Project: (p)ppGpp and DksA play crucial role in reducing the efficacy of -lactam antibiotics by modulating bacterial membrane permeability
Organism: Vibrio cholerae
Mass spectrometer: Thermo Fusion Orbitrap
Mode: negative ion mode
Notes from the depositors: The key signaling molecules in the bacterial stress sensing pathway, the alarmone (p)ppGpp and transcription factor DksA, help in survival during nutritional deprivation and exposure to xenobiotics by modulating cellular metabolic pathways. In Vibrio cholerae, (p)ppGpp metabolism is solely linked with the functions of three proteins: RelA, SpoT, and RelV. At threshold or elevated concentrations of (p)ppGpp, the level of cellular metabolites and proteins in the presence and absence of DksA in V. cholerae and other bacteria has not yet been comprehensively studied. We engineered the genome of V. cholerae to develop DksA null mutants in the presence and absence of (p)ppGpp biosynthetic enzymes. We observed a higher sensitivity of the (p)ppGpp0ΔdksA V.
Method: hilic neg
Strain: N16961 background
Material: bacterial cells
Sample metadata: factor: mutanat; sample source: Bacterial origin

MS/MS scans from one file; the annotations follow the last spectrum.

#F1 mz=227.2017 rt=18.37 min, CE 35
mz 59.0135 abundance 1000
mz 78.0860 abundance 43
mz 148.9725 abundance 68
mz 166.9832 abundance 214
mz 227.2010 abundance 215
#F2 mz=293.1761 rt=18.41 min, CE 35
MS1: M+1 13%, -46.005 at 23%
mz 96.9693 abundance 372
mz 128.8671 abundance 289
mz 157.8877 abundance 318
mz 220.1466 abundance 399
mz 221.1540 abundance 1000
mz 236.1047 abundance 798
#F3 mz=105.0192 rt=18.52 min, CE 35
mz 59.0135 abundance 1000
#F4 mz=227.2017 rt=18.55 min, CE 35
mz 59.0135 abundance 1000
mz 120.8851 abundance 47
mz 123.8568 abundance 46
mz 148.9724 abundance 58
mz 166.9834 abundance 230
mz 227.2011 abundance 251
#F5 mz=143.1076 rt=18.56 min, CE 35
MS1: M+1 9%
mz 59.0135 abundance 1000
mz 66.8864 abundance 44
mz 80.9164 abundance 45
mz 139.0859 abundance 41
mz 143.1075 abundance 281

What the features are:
F1 (227.2017): Ion C14H27O2-, likely [M-H]- of C14H28O2; structure open. Likely class: Fatty Acyls.
Peak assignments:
227.2010 = C14H27O2- precursor
59.0135 = C2H3O2- loss of C12H24
Possible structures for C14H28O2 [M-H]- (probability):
Dodecyl acetate, CCCCCCCCCCCCOC(C)=O (11%)
Myristic acid, CCCCCCCCCCCCCC(=O)O (10%)
other (79%)
F2 (293.1761): The ion is C17H25O4-.
Peak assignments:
236.1047 = C13H16O4-•
221.1540 = C14H21O2- loss of C3H4O2
220.1466 = C14H20O2-•
F3 (105.0192): The ion is C3H5O4-.
Peak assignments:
59.0135 = C2H3O2- loss of CH2O2
F4 (227.2017): Ion C14H27O2-, likely [M-H]- of C14H28O2; structure open. Likely class: Fatty Acyls.
Peak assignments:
227.2011 = C14H27O2- precursor
59.0135 = C2H3O2- loss of C12H24
Possible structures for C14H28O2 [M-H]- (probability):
Dodecyl acetate, CCCCCCCCCCCCOC(C)=O (11%)
Myristic acid, CCCCCCCCCCCCCC(=O)O (10%)
other (79%)
F5 (143.1076): Ion C8H15O2-, likely [M-H]- of C8H16O2; structure open.
Peak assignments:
143.1075 = C8H15O2- precursor
59.0135 = C2H3O2- loss of C6H12
Possible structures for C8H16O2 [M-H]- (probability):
Hexyl acetate, CCCCCCOC(C)=O (25%)
other (75%)
